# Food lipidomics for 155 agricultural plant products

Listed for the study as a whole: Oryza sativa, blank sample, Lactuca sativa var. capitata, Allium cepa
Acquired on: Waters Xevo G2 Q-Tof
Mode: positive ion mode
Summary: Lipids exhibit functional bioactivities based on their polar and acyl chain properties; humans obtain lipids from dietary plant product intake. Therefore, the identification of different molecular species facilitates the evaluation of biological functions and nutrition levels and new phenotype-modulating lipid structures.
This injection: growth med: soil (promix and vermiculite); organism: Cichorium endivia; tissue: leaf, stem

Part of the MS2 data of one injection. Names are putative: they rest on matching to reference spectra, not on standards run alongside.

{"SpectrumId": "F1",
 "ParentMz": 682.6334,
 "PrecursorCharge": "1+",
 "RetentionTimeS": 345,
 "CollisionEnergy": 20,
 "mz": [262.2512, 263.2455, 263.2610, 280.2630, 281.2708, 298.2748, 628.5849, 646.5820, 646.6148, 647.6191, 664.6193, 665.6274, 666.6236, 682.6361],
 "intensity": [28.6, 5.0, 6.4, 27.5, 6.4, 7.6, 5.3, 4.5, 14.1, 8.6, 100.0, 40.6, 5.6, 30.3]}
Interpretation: C42H84NO5+; most likely C42H83NO5 as [M+H]+. No structure assigned. Class: Sphingolipids. Estimated probability 0.97.
Peak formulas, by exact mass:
- 682.6361 = precursor
- 664.6193 = C42H82NO4+ loss of H2O
- 646.6148 = C42H80NO3+ loss of 2 H2O
- 628.5849 = C38H78NO5+ loss of C4H6
- 298.2748 = C18H36NO2+
- 280.2630 = C18H34NO+
- 262.2512 = C18H32N+

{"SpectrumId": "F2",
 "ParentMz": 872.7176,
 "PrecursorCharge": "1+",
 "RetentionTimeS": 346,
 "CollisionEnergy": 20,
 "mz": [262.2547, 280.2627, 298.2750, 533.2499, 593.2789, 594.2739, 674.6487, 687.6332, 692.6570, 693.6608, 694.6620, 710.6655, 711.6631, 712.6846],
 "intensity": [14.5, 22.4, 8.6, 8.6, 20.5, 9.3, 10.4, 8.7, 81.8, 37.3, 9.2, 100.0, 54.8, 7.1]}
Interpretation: C50H98NO10+; most likely C50H97NO10 as [M+H]+. No structure assigned. Class: Sphingolipids. Estimated probability 0.97.
Peak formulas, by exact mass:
- 712.6846 = C44H90NO5+ loss of C6H8O5
- 711.6631 = C48H87O3+ loss of C2H11NO7
- 710.6655 = C44H88NO5+ loss of C6H10O5
- 692.6570 = C44H86NO4+ loss of C6H12O6
- 674.6487 = C44H84NO3+ loss of C6H14O7
- 298.2750 = C18H36NO2+
- 280.2627 = C18H34NO+
- 262.2547 = C18H32N+

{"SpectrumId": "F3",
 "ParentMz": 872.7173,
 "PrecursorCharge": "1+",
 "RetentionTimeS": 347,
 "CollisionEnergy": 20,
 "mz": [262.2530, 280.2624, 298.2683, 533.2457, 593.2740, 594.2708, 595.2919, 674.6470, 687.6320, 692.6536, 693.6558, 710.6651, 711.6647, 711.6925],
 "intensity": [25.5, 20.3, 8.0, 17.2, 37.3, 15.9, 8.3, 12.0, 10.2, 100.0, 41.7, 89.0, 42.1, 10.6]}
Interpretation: C50H98NO10+; most likely C50H97NO10 as [M+H]+. No structure assigned. Class: Sphingolipids. Estimated probability 0.97.
Peak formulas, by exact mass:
- 711.6925 = C45H91O5+ loss of C5H7NO5
- 711.6647 = C48H87O3+ loss of C2H11NO7
- 710.6651 = C44H88NO5+ loss of C6H10O5
- 692.6536 = C44H86NO4+ loss of C6H12O6
- 674.6470 = C44H84NO3+ loss of C6H14O7
- 280.2624 = C18H34NO+
- 262.2530 = C18H32N+

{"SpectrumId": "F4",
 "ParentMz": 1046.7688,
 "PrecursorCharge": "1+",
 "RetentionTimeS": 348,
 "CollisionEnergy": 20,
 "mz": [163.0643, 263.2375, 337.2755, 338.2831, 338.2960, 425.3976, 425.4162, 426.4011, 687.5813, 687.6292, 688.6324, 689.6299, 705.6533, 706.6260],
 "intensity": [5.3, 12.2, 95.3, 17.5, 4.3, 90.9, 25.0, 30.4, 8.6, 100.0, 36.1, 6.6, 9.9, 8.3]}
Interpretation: DGDG 18:2_24:0, C57H104O15, [M+NH4]+; digalactosyldiacylglycerol by its class-specific fragments.
Peak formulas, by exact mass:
- 706.6260 = C40H84NO8+
- 689.6299 = C41H85O7+
- 687.6292 = C45H83O4+
- 687.5813 = C40H79O8+
- 425.4162 = C31H53+
- 425.3976 = C27H53O3+
- 338.2831 = C24H36N+
- 337.2755 = C21H37O3+
- 263.2375 = C18H31O+

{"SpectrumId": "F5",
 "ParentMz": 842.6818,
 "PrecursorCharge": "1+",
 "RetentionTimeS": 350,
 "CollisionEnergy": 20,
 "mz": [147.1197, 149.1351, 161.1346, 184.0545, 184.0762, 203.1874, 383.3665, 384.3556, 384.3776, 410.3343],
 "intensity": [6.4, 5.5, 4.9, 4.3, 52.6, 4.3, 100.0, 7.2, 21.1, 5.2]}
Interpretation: Level 4: C52H92NO7+.
Peak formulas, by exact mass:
- 383.3665 = C28H47+
- 184.0762 = C12H10NO+

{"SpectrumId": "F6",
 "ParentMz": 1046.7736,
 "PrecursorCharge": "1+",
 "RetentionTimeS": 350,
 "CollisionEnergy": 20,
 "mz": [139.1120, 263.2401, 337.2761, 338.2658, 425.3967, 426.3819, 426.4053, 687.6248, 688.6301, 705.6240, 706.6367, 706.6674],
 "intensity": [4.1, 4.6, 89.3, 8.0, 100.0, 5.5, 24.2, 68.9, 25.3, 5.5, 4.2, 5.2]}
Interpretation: Formula only (level 4): ion C57H108NO15+; adduct uncertain.
Peak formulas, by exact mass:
- 706.6674 = C45H88NO4+
- 706.6367 = C44H84NO5+
- 705.6240 = C41H85O8+
- 687.6248 = C45H83O4+
- 425.3967 = C27H53O3+
- 338.2658 = C20H36NO3+
- 139.1120 = C9H15O+

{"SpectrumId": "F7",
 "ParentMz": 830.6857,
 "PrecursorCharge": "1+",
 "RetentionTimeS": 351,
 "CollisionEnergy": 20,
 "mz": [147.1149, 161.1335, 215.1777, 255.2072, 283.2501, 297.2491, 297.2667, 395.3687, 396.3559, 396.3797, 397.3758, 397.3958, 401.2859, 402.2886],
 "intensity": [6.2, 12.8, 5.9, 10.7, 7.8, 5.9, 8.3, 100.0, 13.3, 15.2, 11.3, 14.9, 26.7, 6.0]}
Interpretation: C51H92NO7+; most likely C51H88O7 as [M+NH4]+. No structure assigned. Class: Steroids and steroid derivatives. Estimated probability 0.96.
Peak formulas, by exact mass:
- 396.3797 = C25H50NO2+
- 395.3687 = C29H47+
- 215.1777 = C16H23+
- 161.1335 = C12H17+
Ranked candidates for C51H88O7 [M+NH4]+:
- 16:0-Glc-Stigmasterol, CCCCCCCCCCCCCCCC(=O)OCC1OC(OC2CCC3(C)C(=CCC4C3CCC3(C)C(C(C)C=CC(CC)C(C)C)CCC43)C2)C(O)C(O)C1O, p=30%
- C=C(C)C(CC)CCC(C)C1CCC2C3CC=C4CC(OC5OC(COC(=O)CCCCCCCCCCCCCCC)C(O)C(O)C5O)CCC4(C)C3CCC12C, p=12%
- Isofucosterol 3-O-[6-O-Hexadecanoyl-b-glucopyranoside], CC=C(CCC(C)C1CCC2C3CC=C4CC(OC5OC(COC(=O)CCCCCCCCCCCCCCC)C(O)C(O)C5O)CCC4(C)C3CCC12C)C(C)C, p=12%
- CCCCCCCCCCCCCCCCC(=O)OCC1OC(OC2CCC3(C)C(=CCC4C3CCC3(C)C(C(C)C=CC(C)C(C)C)CCC43)C2)C(O)C(O)C1O, p=5%
- cholesteryl 6-O-oleoyl-glucoside, CCCCCCCCC=CCCCCCCCC(=O)OCC1OC(OC2CCC3(C)C(=CCC4C3CCC3(C)C(C(C)CCCC(C)C)CCC43)C2)C(O)C(O)C1O, p=4%
- none of these, p=37%

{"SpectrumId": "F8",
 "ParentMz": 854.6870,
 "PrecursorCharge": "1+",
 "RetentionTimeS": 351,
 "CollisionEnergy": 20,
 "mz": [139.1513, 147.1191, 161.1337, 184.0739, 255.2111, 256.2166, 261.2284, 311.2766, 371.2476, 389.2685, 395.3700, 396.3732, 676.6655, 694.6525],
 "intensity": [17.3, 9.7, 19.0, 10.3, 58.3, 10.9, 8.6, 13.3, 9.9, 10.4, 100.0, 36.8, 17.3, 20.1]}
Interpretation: Ion formula C53H92NO7+; adduct and structure open. Class: Steroids and steroid derivatives. Estimated probability 0.96.
Peak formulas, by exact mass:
- 694.6525 = C47H84NO2+ loss of C6H8O5
- 676.6655 = C44H86NO3+ loss of C9H6O4
- 395.3700 = C29H47+
- 389.2685 = C24H37O4+
- 311.2766 = C23H35+
- 255.2111 = C19H27+
- 184.0739 = C12H10NO+
- 161.1337 = C12H17+

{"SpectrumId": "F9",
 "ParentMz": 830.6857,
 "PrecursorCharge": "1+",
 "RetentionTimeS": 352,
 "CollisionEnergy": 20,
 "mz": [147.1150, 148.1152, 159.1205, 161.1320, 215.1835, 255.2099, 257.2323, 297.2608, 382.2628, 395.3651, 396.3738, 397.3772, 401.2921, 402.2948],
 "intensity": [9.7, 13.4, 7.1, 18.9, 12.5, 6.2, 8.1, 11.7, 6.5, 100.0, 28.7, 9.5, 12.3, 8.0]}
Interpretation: [M+NH4]+ of C51H88O7; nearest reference CCCCCCCCCCCCCCCC(=O)OCC1OC(OC2CCC3(C)C(=CCC4C3CCC3(C)C(C(C)C=CC(CC)C(C)C)CCC43)C2)C(O)C(O)C1O, or a close isomer. The spectrum does not place double bonds or branches. Belongs to Lipids and lipid-like molecules / Steroids and steroid derivatives.
Peak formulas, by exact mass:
- 401.2921 = C22H41O6+
- 395.3651 = C29H47+
- 297.2608 = C22H33+
- 255.2099 = C19H27+
- 161.1320 = C12H17+

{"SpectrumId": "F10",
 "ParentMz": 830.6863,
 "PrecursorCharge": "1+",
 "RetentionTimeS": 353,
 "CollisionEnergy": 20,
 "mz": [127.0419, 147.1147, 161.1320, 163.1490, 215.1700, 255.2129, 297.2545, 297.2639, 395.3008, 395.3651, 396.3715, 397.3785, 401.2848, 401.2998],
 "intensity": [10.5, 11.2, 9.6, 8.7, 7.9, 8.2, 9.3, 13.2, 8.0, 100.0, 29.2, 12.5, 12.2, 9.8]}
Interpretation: [M+NH4]+ of C51H88O7; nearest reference CCCCCCCCCCCCCCCC(=O)OCC1OC(OC2CCC3(C)C(=CCC4C3CCC3(C)C(C(C)C=CC(CC)C(C)C)CCC43)C2)C(O)C(O)C1O, or a close isomer. Branching and double-bond position are not determined by this spectrum. Compound class: Steroids and steroid derivatives.
Peak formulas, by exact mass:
- 397.3785 = C29H49+
- 395.3651 = C29H47+
- 297.2545 = C22H33+
- 255.2129 = C19H27+
- 163.1490 = C12H19+
- 161.1320 = C12H17+

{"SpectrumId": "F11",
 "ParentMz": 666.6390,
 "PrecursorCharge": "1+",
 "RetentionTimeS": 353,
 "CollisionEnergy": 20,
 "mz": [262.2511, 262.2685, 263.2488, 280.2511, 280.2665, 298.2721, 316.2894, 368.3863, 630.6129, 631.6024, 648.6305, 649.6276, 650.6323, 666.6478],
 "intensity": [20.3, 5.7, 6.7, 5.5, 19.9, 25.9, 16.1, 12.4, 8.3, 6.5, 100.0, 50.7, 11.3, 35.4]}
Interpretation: Ion formula C42H84NO4+; adduct and structure open. Class: Sphingolipids. Estimated probability 1.00.
Peak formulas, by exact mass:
- 648.6305 = C42H82NO3+ loss of H2O
- 631.6024 = C42H79O3+ loss of H2O + NH3
- 630.6129 = C42H80NO2+ loss of 2 H2O
- 368.3863 = C24H50NO+
- 298.2721 = C18H36NO2+
- 280.2665 = C18H34NO+
- 262.2511 = C18H32N+

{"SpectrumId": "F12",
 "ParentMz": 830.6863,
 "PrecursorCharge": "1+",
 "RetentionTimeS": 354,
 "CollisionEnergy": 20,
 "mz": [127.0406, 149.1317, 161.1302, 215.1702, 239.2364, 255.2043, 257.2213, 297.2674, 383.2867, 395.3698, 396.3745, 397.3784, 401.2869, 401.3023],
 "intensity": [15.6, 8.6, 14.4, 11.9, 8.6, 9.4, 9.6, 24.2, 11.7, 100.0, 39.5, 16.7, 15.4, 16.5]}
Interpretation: Ion formula C51H92NO7+; adduct and structure open. Class: Steroids and steroid derivatives. Estimated probability 0.99.
Peak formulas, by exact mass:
- 401.3023 = C26H41O3+
- 395.3698 = C29H47+
- 239.2364 = C16H31O+
- 149.1317 = C11H17+
- 127.0406 = C6H7O3+
